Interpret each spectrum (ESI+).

{"SpectrumId": "S1", "Charge": "1+", "PrecursorMz": 394.3540, "msms": {"85.1008": [175, "C6H13+"], "89.0597": 426, "99.1162": [129, "C7H15+"], "107.0706": [76, "C4H11O3+"], "127.1489": [47, "C9H19+"], "133.0862": 446, "151.0974": [107, "C6H15O4+"], "152.0979": 59, "177.1138": 59, "183.2109": [52, "C13H27+"], "195.1238": [999, "C8H19O5+"], "196.1287": 68, "333.3009": 35, "377.3266": [365, "C21H45O5+"]}}
Annotation: Likely formula C21H44O5 ([M+NH4]+, ion C21H48NO5+). Class: Organooxygen compounds. Retention 6.2 min.
Chance of each structure for C21H44O5 [M+NH4]+: 2-[2-[2-(2-tridecoxyethoxy)ethoxy]ethoxy]ethanol, CCCCCCCCCCCCCOCCOCCOCCOCCO: 30%; 2-[2-[2-[2-(11-methyldodecoxy)ethoxy]ethoxy]ethoxy]ethanol, CC(C)CCCCCCCCCCOCCOCCOCCOCCO: 5%; something else: 65%

{"SpectrumId": "S2", "Charge": "1+", "PrecursorMz": 438.3799, "msms": {"85.0999": 154, "89.0592": 878, "99.1181": 102, "127.1479": [82, "C9H19+"], "133.0857": 989, "151.0963": [121, "C6H15O4+"], "177.1141": 240, "183.2109": [86, "C13H27+"], "195.1245": 200, "239.1500": [999, "C10H23O6+"], "240.1517": 78, "271.2633": 77, "421.3521": [442, "C23H49O6+"], "422.3632": 78}}
Annotation: Likely formula C23H48O6 ([M+NH4]+, ion C23H52NO6+). Class: Organooxygen compounds. Retention 6.3 min.
Chance of each structure for C23H48O6 [M+NH4]+: 2-[2-[2-[2-(2-tridecoxyethoxy)ethoxy]ethoxy]ethoxy]ethanol, CCCCCCCCCCCCCOCCOCCOCCOCCOCCO: 30%; something else: 70%

{"SpectrumId": "S3", "Charge": "1+", "PrecursorMz": 394.3541, "msms": {"85.1005": [170, "C6H13+"], "89.0594": 800, "99.1194": 131, "107.0709": [89, "C4H11O3+"], "127.1492": [119, "C9H19+"], "133.0854": 393, "151.0970": [219, "C6H15O4+"], "177.1140": 123, "178.1234": 48, "183.2154": 87, "195.1240": [999, "C8H19O5+"], "196.1259": 86, "377.3258": [554, "C21H45O5+"], "378.3343": 62}}
Annotation: Likely formula C21H44O5 ([M+NH4]+, ion C21H48NO5+). Retention 6.3 min.
Chance of each structure for C21H44O5 [M+NH4]+: 2-[2-[2-(2-tridecoxyethoxy)ethoxy]ethoxy]ethanol, CCCCCCCCCCCCCOCCOCCOCCOCCO: 30%; 2-[2-[2-[2-(11-methyldodecoxy)ethoxy]ethoxy]ethoxy]ethanol, CC(C)CCCCCCCCCCOCCOCCOCCOCCO: 5%; something else: 65%

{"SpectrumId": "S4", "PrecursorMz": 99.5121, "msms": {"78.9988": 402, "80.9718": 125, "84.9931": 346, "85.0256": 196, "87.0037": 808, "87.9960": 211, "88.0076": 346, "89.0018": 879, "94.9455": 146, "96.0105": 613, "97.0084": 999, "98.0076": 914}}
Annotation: Unknown. Retention 6.4 min.

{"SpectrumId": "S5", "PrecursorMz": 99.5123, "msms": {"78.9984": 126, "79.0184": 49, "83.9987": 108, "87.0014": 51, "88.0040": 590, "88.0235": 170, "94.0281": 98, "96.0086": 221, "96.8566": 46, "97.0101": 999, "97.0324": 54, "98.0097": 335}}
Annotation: No confident match or formula. Retention 6.4 min.

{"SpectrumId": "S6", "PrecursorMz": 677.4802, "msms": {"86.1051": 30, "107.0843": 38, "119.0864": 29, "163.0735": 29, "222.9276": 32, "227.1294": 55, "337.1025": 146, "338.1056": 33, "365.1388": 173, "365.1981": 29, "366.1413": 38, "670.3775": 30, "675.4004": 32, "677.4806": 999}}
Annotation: Not annotated. Retention 6.5 min.

{"SpectrumId": "S7", "Charge": "1+", "PrecursorMz": 132.1019, "msms": {"77.0856": 47, "86.0962": [999, "C5H12N+"], "88.0046": 138, "89.0017": 62, "96.8877": 44, "97.0102": 73, "101.0110": 43, "111.0203": 67, "113.9629": 49, "114.0913": [46, "C6H12NO+"], "115.9637": 85, "117.9399": 43, "117.9617": 40, "132.1028": [136, "C6H14NO2+ (precursor)"]}}
Annotation: Likely formula C6H13NO2 ([M+H]+, ion C6H14NO2+). Class: Carboxylic acids and derivatives. Retention 6.6 min.
Chance of each structure for C6H13NO2 [M+H]+: Leucine, CC(C)CC(N)C(=O)O: 13%; Isoleucine, CCC(C)C(N)C(=O)O: 6%; Norleucine, CCCCC(N)C(=O)O: 4%; something else: 77%

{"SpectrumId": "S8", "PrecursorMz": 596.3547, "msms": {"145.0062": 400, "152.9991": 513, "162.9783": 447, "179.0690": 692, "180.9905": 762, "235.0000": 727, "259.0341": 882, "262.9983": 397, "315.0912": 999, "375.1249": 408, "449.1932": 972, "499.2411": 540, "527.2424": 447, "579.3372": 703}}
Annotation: No annotation. Retention 7.1 min.

{"SpectrumId": "S9", "Charge": "1+", "PrecursorMz": 257.2484, "msms": {"83.0846": 131, "85.1018": [388, "C6H13+"], "89.0593": 389, "95.0863": [57, "C7H11+"], "97.1002": 126, "103.0746": [460, "C5H11O2+"], "109.1032": 61, "111.1176": [76, "C8H15+"], "115.9613": 63, "117.0907": [204, "C6H13O2+"], "125.0959": [75, "C8H13O+"], "159.1478": 81, "167.1534": 68, "257.2485": [999, "C16H33O2+ (precursor)"]}}
Annotation: Composition C16H33O2+; not identified further. Retention 7.2 min.
Chance of each structure for C16H32O2 [M+H]+: Methyl pentadecanoate, CCCCCCCCCCCCCCC(=O)OC: 30%; Tetradecyl acetate, CCCCCCCCCCCCCCOC(C)=O: 7%; Ethyl myristate, CCCCCCCCCCCCCC(=O)OCC: 5%; something else: 58%

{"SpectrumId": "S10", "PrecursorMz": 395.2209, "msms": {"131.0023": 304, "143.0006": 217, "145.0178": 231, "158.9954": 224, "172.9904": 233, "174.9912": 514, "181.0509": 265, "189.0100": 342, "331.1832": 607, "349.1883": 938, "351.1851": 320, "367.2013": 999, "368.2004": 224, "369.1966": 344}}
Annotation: Unassigned. Retention 7.2 min.

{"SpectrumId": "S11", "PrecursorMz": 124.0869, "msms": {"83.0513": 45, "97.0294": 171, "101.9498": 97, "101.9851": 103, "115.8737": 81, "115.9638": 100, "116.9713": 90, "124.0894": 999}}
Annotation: No confident match or formula. Retention 7.4 min.

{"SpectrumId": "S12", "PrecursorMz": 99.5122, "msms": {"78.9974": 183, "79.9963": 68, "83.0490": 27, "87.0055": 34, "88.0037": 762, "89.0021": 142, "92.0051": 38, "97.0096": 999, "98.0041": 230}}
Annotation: No annotation. Retention 7.5 min.

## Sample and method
Source: Homo sapiens
Mass spectrometer: maXis
Sample: extract: 90% ethanol; treatment: antibiotic use: <6 months; clinical group: rotavirus vaccine responder; cesarean delivery: No; material: stool
Study: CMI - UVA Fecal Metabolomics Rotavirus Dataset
